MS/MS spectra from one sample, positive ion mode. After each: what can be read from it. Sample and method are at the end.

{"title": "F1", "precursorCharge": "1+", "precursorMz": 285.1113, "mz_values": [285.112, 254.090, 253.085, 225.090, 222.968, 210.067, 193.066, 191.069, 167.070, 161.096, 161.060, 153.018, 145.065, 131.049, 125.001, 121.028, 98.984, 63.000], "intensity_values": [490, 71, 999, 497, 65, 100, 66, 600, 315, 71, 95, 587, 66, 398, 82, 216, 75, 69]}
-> The ion is C17H17O4+. (p = 1.00). tR 430 s.
Assigned peaks: 121.028: C7H5O2+; 131.049: C9H7O+; 145.065: C10H9O+; 153.018: C7H5O4+; 161.060: C10H9O2+; 161.096: C11H13O+; 167.070: C9H11O3+; 191.069: C11H11O3+ (loss of C6H6O); 193.066: C14H9O+ (loss of C3H8O3); 210.067: C14H10O2+•; 225.090: C15H13O2+ (loss of C2H4O2); 253.085: C16H13O3+ (loss of CH4O); 285.112: C17H17O4+ (precursor)

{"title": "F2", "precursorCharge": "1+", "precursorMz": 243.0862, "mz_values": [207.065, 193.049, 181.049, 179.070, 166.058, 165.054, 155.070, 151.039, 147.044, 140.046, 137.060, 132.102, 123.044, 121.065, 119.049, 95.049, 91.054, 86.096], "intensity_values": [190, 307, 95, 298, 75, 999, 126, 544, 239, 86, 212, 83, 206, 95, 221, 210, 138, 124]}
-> Best formula C11H14O6 as [M+H]+; not identified further. tR 429 s.
Assigned peaks: 91.054: C7H7+; 95.049: C6H7O+; 119.049: C8H7O+; 121.065: C8H9O+; 123.044: C7H7O2+; 137.060: C8H9O2+; 147.044: C9H7O2+ (loss of C2H8O4); 151.039: C8H7O3+ (loss of C3H8O3); 155.070: C8H11O3+ (loss of C3H4O3); 165.054: C9H9O3+ (loss of C2H6O3); 179.070: C10H11O3+ (loss of CH2O2 + H2O); 181.049: C9H9O4+ (loss of C2H6O2); 193.049: C10H9O4+ (loss of CH6O2); 207.065: C11H11O4+ (loss of 2 H2O)

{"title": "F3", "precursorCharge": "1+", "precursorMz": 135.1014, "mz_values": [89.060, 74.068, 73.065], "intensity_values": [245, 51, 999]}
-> The ion is C6H15O3+. Class: Organooxygen compounds. (p = 1.00). tR 434 s.
Assigned peaks: 73.065: C4H9O+ (loss of C2H6O2); 89.060: C4H9O2+ (loss of C2H6O)

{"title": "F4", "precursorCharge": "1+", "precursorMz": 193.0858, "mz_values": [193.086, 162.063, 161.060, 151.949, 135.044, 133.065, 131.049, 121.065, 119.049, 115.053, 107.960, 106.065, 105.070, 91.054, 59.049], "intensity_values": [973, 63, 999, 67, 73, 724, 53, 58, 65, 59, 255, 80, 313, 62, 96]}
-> The ion is C11H13O3+. Class: Phenols. (p = 1.00). tR 418 s.
Assigned peaks: 59.049: C3H7O+; 91.054: C7H7+; 105.070: C8H9+ (loss of C3H4O3); 115.053: C9H7+ (loss of C2H6O3); 119.049: C8H7O+ (loss of C3H6O2); 121.065: C8H9O+ (loss of C3H4O2); 131.049: C9H7O+ (loss of C2H6O2); 133.065: C9H9O+ (loss of C2H4O2); 135.044: C8H7O2+ (loss of C3H6O); 161.060: C10H9O2+ (loss of CH4O); 193.086: C11H13O3+ (precursor)

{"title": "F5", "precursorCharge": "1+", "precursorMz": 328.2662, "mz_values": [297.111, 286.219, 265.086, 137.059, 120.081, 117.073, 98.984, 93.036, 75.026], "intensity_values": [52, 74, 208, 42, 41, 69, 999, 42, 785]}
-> Unknown. tR 441 s.

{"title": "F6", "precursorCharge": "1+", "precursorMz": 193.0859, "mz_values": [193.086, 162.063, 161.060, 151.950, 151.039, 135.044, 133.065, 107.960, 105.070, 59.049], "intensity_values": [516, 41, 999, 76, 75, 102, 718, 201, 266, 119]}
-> The ion is C11H13O3+. Class: Phenols. (p = 1.00). tR 430 s.
Assigned peaks: 59.049: C3H7O+; 105.070: C8H9+ (loss of C3H4O3); 133.065: C9H9O+ (loss of C2H4O2); 135.044: C8H7O2+ (loss of C3H6O); 151.039: C8H7O3+ (loss of C3H6); 161.060: C10H9O2+ (loss of CH4O); 193.086: C11H13O3+ (precursor)

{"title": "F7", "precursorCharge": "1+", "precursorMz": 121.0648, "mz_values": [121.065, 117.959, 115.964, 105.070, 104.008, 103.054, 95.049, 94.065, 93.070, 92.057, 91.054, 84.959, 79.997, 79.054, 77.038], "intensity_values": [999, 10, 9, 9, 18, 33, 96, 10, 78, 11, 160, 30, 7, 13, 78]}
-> The ion is C8H9O+. Class: Benzene and substituted derivatives. (p = 1.00). tR 436 s.
Assigned peaks: 77.038: C6H5+ (loss of C2H4O); 79.054: C6H7+ (loss of C2H2O); 91.054: C7H7+ (loss of CH2O); 93.070: C7H9+ (loss of CO); 95.049: C6H7O+ (loss of C2H2); 103.054: C8H7+ (loss of H2O); 121.065: C8H9O+ (precursor)

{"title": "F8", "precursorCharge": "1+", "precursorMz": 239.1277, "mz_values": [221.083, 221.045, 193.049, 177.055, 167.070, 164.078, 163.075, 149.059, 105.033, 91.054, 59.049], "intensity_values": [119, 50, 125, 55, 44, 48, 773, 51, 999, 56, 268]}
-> C13H19O4+; most likely C13H18O4 as [M+H]+. No structure assigned. (p = 0.94). tR 445 s.
Candidates for C13H18O4 [M+H]+, with the chance of each: 0.14 2-[2-(2-methoxyethoxy)ethoxy]-1-phenylethanone, COCCOCCOCC(=O)c1ccccc1; 0.09 1-(2-hydroxypropoxy)propan-2-yl benzoate, CC(O)COCC(C)OC(=O)c1ccccc1; 0.77 other
Assigned peaks: 59.049: C3H7O+; 91.054: C7H7+; 105.033: C7H5O+; 149.059: C9H9O2+ (loss of C4H10O2); 163.075: C10H11O2+ (loss of C3H8O2); 167.070: C9H11O3+ (loss of C4H8O); 177.055: C10H9O3+ (loss of C3H10O)

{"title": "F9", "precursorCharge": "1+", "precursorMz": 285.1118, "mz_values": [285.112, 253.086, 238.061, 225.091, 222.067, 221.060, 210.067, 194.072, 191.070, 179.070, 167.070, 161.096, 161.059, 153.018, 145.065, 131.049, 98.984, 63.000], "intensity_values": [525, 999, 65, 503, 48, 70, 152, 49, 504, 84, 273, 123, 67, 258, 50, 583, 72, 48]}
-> The ion is C17H17O4+. (p = 1.00). tR 419 s.
Assigned peaks: 131.049: C9H7O+; 145.065: C10H9O+; 153.018: C7H5O4+; 161.059: C10H9O2+; 161.096: C11H13O+; 167.070: C9H11O3+; 179.070: C10H11O3+; 191.070: C11H11O3+ (loss of C6H6O); 210.067: C14H10O2+•; 221.060: C15H9O2+ (loss of C2H8O2); 225.091: C15H13O2+ (loss of C2H4O2); 253.086: C16H13O3+ (loss of CH4O); 285.112: C17H17O4+ (precursor)

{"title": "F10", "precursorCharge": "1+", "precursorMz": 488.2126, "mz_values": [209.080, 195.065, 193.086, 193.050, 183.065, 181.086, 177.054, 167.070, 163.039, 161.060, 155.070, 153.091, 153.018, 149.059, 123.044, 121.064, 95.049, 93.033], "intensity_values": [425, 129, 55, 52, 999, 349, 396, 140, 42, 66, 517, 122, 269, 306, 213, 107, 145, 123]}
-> C22H34NO11+; most likely C22H30O11 as [M+NH4]+. No structure assigned. (p = 0.94). tR 428 s.
Candidates for C22H30O11 [M+NH4]+, with the chance of each: 0.16 COc1cc(C(O)C(CO)Oc2c(OC)cc(C(O)C(O)CO)cc2OC)cc(OC)c1O (in silico); 0.84 other
Assigned peaks: 93.033: C6H5O+; 95.049: C6H7O+; 121.064: C8H9O+; 123.044: C7H7O2+; 149.059: C9H9O2+; 153.018: C7H5O4+; 153.091: C9H13O2+; 155.070: C8H11O3+; 161.060: C10H9O2+; 163.039: C9H7O3+; 167.070: C9H11O3+; 177.054: C10H9O3+; 181.086: C10H13O3+; 183.065: C9H11O4+; 193.050: C10H9O4+; 193.086: C11H13O3+; 195.065: C10H11O4+; 209.080: C11H13O4+

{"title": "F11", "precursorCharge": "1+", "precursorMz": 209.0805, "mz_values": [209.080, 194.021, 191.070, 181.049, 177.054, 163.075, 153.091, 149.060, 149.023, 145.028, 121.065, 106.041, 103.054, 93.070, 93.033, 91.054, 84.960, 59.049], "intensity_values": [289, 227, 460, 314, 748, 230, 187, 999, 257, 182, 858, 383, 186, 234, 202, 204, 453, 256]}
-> The ion is C11H13O4+. (p = 1.00). tR 437 s.
Assigned peaks: 59.049: C3H7O+; 91.054: C7H7+; 93.033: C6H5O+; 93.070: C7H9+; 103.054: C8H7+; 106.041: C7H6O+•; 121.065: C8H9O+ (loss of C3H4O3); 145.028: C9H5O2+ (loss of C2H8O2); 149.023: C8H5O3+ (loss of C3H8O); 149.060: C9H9O2+ (loss of C2H4O2); 153.091: C9H13O2+ (loss of C2O2); 163.075: C10H11O2+ (loss of CH2O2); 177.054: C10H9O3+ (loss of CH4O); 181.049: C9H9O4+ (loss of C2H4); 191.070: C11H11O3+ (loss of H2O); 209.080: C11H13O4+ (precursor)

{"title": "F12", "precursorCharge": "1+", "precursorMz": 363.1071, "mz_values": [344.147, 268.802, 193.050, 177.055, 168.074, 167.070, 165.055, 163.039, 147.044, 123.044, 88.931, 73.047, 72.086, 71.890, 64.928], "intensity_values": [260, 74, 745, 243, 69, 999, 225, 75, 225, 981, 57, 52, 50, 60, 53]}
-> The ion is C18H19O8+. (p = 1.00). tR 423 s.
Assigned peaks: 123.044: C7H7O2+; 147.044: C9H7O2+; 163.039: C9H7O3+; 165.055: C9H9O3+; 167.070: C9H11O3+; 177.055: C10H9O3+; 193.050: C10H9O4+

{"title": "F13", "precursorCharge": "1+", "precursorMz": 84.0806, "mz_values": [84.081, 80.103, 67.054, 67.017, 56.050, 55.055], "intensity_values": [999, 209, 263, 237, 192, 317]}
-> The ion is C5H10N+. (p = 1.00). tR 421 s.
Assigned peaks: 55.055: C4H7+ (loss of CH3N); 56.050: C3H6N+ (loss of C2H4); 67.054: C5H7+ (loss of NH3); 84.081: C5H10N+ (precursor)

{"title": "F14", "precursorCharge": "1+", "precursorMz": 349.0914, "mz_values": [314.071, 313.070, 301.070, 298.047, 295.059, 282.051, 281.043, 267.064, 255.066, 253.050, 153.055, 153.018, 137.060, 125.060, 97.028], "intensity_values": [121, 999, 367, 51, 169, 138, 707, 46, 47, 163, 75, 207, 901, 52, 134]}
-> C17H17O8+; most likely C17H16O8 as [M+H]+. No structure assigned. (p = 0.99). tR 422 s.
Assigned peaks: 97.028: C5H5O2+; 125.060: C7H9O2+; 137.060: C8H9O2+; 153.018: C7H5O4+; 153.055: C8H9O3+; 253.050: C15H9O4+ (loss of C2H8O4); 255.066: C15H11O4+ (loss of C2H6O4); 281.043: C16H9O5+ (loss of CH8O3); 295.059: C17H11O5+ (loss of 3 H2O); 301.070: C16H13O6+ (loss of CH4O2); 313.070: C17H13O6+ (loss of 2 H2O)

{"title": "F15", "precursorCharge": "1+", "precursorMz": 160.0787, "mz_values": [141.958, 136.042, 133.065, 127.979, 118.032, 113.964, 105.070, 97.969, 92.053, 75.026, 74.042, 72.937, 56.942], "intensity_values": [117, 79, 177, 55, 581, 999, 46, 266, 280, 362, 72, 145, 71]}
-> Unknown. tR 419 s.

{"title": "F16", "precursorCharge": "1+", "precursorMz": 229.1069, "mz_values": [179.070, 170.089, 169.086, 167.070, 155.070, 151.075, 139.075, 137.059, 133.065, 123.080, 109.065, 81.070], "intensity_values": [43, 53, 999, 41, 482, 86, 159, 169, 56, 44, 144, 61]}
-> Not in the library, but it fragments like 1-(2-hydroxy-4,6-dimethoxyphenyl)-2-methoxyethan-1-one (COCC(=O)c1c(O)cc(OC)cc1OC) offset by +2.0157 = +H2. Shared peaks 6, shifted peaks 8. Likely C11H16O5, observed as [M+H]+. The link is tentative. tR 434 s.
Assigned peaks: 81.070: C6H9+; 109.065: C7H9O+; 123.080: C8H11O+; 137.059: C8H9O2+ (loss of C3H8O3); 139.075: C8H11O2+ (loss of C3H6O3); 151.075: C9H11O2+ (loss of C2H6O3); 155.070: C8H11O3+ (loss of C3H6O2); 167.070: C9H11O3+ (loss of C2H6O2); 169.086: C9H13O3+ (loss of C2H4O2)

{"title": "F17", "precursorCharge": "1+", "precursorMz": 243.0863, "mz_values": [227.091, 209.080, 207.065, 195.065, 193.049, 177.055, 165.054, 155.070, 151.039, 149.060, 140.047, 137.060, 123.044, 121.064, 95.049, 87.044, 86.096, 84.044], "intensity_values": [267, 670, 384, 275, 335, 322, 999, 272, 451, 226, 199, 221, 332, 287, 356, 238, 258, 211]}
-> Formula C11H14O6 ([M+H]+), rings plus double bonds: 5. No structure assigned. tR 440 s.
Assigned peaks: 87.044: C4H7O2+; 95.049: C6H7O+; 121.064: C8H9O+; 123.044: C7H7O2+; 137.060: C8H9O2+; 140.047: C7H8O3+•; 149.060: C9H9O2+ (loss of C2H6O4); 151.039: C8H7O3+ (loss of C3H8O3); 155.070: C8H11O3+ (loss of C3H4O3); 165.054: C9H9O3+ (loss of C2H6O3); 177.055: C10H9O3+ (loss of CH6O3); 193.049: C10H9O4+ (loss of CH6O2); 195.065: C10H11O4+ (loss of CH4O2); 207.065: C11H11O4+ (loss of 2 H2O)

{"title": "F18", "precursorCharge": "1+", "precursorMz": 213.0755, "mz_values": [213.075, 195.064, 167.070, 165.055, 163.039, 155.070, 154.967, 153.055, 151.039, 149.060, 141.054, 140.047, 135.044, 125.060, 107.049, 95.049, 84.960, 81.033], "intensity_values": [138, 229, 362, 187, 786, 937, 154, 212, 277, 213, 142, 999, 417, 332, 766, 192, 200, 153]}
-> C10H13O5+; most likely C10H12O5 as [M+H]+. No structure assigned. (p = 0.98). tR 422 s.
Candidates for C10H12O5 [M+H]+, with the chance of each: 0.34 Danielone, COc1cc(C(=O)CO)cc(OC)c1O; 0.66 other
Assigned peaks: 81.033: C5H5O+; 95.049: C6H7O+; 107.049: C7H7O+; 125.060: C7H9O2+ (loss of C3H4O3); 135.044: C8H7O2+ (loss of C2H6O3); 140.047: C7H8O3+•; 141.054: C7H9O3+ (loss of C3H4O2); 149.060: C9H9O2+ (loss of CH2O2 + H2O); 151.039: C8H7O3+ (loss of C2H6O2); 153.055: C8H9O3+ (loss of C2H4O2); 155.070: C8H11O3+ (loss of C2H2O2); 163.039: C9H7O3+ (loss of CH6O2); 165.055: C9H9O3+ (loss of CH4O2); 167.070: C9H11O3+ (loss of CH2O2); 195.064: C10H11O4+ (loss of H2O); 213.075: C10H13O5+ (precursor)

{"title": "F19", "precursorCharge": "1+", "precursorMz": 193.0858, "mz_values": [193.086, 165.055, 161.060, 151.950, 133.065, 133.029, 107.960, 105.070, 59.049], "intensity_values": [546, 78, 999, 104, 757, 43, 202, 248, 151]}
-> The ion is C11H13O3+. Class: Phenols. (p = 1.00). tR 441 s.
Assigned peaks: 59.049: C3H7O+; 105.070: C8H9+ (loss of C3H4O3); 133.029: C8H5O2+ (loss of C3H8O); 133.065: C9H9O+ (loss of C2H4O2); 161.060: C10H9O2+ (loss of CH4O); 165.055: C9H9O3+ (loss of C2H4); 193.086: C11H13O3+ (precursor)

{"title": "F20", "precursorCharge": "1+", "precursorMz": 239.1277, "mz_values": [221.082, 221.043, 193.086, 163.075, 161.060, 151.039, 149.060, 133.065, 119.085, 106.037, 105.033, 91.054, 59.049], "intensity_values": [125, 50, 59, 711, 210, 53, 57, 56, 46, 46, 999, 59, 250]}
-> C13H19O4+; most likely C13H18O4 as [M+H]+. No structure assigned. (p = 0.96). tR 434 s.
Candidates for C13H18O4 [M+H]+, with the chance of each: 0.14 2-[2-(2-methoxyethoxy)ethoxy]-1-phenylethanone, COCCOCCOCC(=O)c1ccccc1; 0.09 1-(2-hydroxypropoxy)propan-2-yl benzoate, CC(O)COCC(C)OC(=O)c1ccccc1; 0.77 other
Assigned peaks: 59.049: C3H7O+; 91.054: C7H7+; 105.033: C7H5O+; 119.085: C9H11+; 133.065: C9H9O+; 149.060: C9H9O2+ (loss of C4H10O2); 151.039: C8H7O3+ (loss of C5H12O); 161.060: C10H9O2+ (loss of C3H10O2); 163.075: C10H11O2+ (loss of C3H8O2); 193.086: C11H13O3+ (loss of C2H6O)

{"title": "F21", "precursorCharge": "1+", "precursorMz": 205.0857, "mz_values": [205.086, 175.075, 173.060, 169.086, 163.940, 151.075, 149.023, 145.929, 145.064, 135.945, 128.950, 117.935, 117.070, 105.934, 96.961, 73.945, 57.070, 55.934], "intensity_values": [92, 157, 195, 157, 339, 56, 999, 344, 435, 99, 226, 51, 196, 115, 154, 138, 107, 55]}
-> The ion is C12H13O3+. (p = 0.99). tR 439 s.
Candidates, with the chance of each: 0.08 Monobutyl phthalate, CCCCOC(=O)c1ccccc1C(=O)O as [M+H-H2O]+; 0.05 methyl 2,3-dimethyl-1-benzofuran-4-carboxylate, COC(=O)c1cccc2oc(C)c(C)c12 as [M+H]+; 0.04 Diethyl phthalate, CCOC(=O)c1ccccc1C(=O)OCC as [M+H-H2O]+; 0.83 other
Assigned peaks: 57.070: C4H9+; 117.070: C9H9+ (loss of C3H4O3); 145.064: C10H9O+ (loss of C2H4O2); 149.023: C8H5O3+ (loss of C4H8); 151.075: C9H11O2+ (loss of C3H2O); 173.060: C11H9O2+ (loss of CH4O); 175.075: C11H11O2+ (loss of CH2O); 205.086: C12H13O3+ (precursor)

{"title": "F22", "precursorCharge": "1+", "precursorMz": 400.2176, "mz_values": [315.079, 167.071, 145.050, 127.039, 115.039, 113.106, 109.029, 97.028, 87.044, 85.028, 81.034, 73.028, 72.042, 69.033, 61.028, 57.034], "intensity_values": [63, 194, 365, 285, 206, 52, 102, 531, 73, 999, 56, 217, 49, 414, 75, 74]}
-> C16H34NO10+; most likely C16H30O10 as [M+NH4]+. No structure assigned. Class: Fatty Acyls. (p = 0.95). tR 439 s.
Candidates for C16H30O10 [M+NH4]+, with the chance of each: 0.10 CC(C)CCOC1OC(COC2OCC(O)C(O)C2O)C(O)C(O)C1O; 0.08 CCCCCOC1OC(COC2OCC(O)C(O)C2O)C(O)C(O)C1O (in silico); 0.82 other
Assigned peaks: 57.034: C3H5O+; 61.028: C2H5O2+; 69.033: C4H5O+; 73.028: C3H5O2+; 81.034: C5H5O+; 85.028: C4H5O2+; 87.044: C4H7O2+; 97.028: C5H5O2+; 109.029: C6H5O2+; 115.039: C5H7O3+; 127.039: C6H7O3+; 145.050: C6H9O4+; 167.071: C9H11O3+

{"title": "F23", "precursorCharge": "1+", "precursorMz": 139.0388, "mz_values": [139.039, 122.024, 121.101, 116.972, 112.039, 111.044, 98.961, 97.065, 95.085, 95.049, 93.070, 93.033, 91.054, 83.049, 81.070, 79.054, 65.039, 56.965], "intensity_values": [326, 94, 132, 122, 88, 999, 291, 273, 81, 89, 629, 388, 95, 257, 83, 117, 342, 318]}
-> The ion is C7H7O3+. May be an in-source fragment. (p = 1.00). tR 427 s.
Assigned peaks: 65.039: C5H5+ (loss of C2H2O3); 83.049: C5H7O+ (loss of C2O2); 93.033: C6H5O+ (loss of CH2O2); 95.049: C6H7O+ (loss of CO2); 111.044: C6H7O2+ (loss of CO); 139.039: C7H7O3+ (precursor)

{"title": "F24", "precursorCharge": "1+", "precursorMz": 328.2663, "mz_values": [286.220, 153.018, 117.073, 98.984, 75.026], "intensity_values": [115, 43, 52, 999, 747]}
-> Not annotated. tR 418 s.

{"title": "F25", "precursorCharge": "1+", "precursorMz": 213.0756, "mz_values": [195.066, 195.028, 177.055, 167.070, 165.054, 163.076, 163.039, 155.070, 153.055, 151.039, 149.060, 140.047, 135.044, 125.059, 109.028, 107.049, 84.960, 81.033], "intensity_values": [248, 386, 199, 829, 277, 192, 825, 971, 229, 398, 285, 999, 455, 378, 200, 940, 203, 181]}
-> C10H13O5+; most likely C10H12O5 as [M+H]+. No structure assigned. (p = 0.97). tR 433 s.
Candidates for C10H12O5 [M+H]+, with the chance of each: 0.34 Danielone, COc1cc(C(=O)CO)cc(OC)c1O; 0.66 other
Assigned peaks: 81.033: C5H5O+; 107.049: C7H7O+; 109.028: C6H5O2+; 125.059: C7H9O2+ (loss of C3H4O3); 135.044: C8H7O2+ (loss of C2H6O3); 140.047: C7H8O3+•; 149.060: C9H9O2+ (loss of CH2O2 + H2O); 151.039: C8H7O3+ (loss of C2H6O2); 153.055: C8H9O3+ (loss of C2H4O2); 155.070: C8H11O3+ (loss of C2H2O2); 163.039: C9H7O3+ (loss of CH6O2); 165.054: C9H9O3+ (loss of CH4O2); 167.070: C9H11O3+ (loss of CH2O2); 177.055: C10H9O3+ (loss of 2 H2O); 195.066: C10H11O4+ (loss of H2O)

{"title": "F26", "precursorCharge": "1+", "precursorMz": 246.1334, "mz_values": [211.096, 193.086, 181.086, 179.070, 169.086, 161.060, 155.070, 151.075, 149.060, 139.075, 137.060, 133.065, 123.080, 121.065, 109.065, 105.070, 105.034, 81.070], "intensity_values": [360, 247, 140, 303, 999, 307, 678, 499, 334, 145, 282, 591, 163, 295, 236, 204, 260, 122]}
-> C11H20NO5+; most likely C11H16O5 as [M+NH4]+. No structure assigned. (p = 0.99). tR 420 s.
Assigned peaks: 81.070: C6H9+; 105.034: C7H5O+; 105.070: C8H9+; 109.065: C7H9O+; 121.065: C8H9O+; 123.080: C8H11O+; 133.065: C9H9O+; 137.060: C8H9O2+; 139.075: C8H11O2+; 149.060: C9H9O2+ (loss of C2H11NO3); 151.075: C9H11O2+ (loss of C2H9NO3); 155.070: C8H11O3+ (loss of C3H9NO2); 161.060: C10H9O2+ (loss of CH11NO3); 169.086: C9H13O3+ (loss of C2H7NO2); 179.070: C10H11O3+ (loss of CH9NO2); 181.086: C10H13O3+ (loss of CH7NO2); 193.086: C11H13O3+ (loss of 2 H2O + NH3); 211.096: C11H15O4+ (loss of H2O + NH3)

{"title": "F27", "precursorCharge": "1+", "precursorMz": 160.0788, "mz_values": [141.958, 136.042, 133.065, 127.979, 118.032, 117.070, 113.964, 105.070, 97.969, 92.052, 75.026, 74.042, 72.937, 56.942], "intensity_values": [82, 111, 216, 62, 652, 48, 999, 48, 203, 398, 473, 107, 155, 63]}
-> Unknown. tR 430 s.

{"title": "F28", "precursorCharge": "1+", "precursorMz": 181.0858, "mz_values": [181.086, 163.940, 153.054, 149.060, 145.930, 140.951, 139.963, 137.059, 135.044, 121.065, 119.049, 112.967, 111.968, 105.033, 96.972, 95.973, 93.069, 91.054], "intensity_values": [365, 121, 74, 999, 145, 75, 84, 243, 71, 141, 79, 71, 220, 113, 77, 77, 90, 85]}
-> The ion is C10H13O3+. (p = 0.99). tR 418 s.
Assigned peaks: 91.054: C7H7+ (loss of C3H6O3); 93.069: C7H9+ (loss of C3H4O3); 105.033: C7H5O+ (loss of C3H8O2); 119.049: C8H7O+ (loss of C2H6O2); 121.065: C8H9O+ (loss of C2H4O2); 135.044: C8H7O2+ (loss of C2H6O); 137.059: C8H9O2+ (loss of C2H4O); 149.060: C9H9O2+ (loss of CH4O); 153.054: C8H9O3+ (loss of C2H4); 181.086: C10H13O3+ (precursor)

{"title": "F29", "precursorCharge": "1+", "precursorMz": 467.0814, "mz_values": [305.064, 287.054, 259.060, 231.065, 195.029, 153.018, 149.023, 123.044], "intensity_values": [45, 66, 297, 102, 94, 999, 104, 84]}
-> Tentative composition C20H19O13+. (p = 0.87). tR 418 s.
Assigned peaks: 123.044: C7H7O2+; 149.023: C8H5O3+; 153.018: C7H5O4+; 195.029: C9H7O5+; 231.065: C13H11O4+; 259.060: C14H11O5+; 287.054: C15H11O6+; 305.064: C15H13O7+

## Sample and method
The study covers: Bacteria, Fungi
MS platform: Q Exactive Plus
Study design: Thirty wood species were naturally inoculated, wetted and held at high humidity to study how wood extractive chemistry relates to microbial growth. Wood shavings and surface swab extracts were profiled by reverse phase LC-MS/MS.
Material: wood shavings extract
Method: reverse phase LC-MS/MS, Q Exactive Plus
Study: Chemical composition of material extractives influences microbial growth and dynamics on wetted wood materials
Keywords: metabolomics, built environment, wood
Accession: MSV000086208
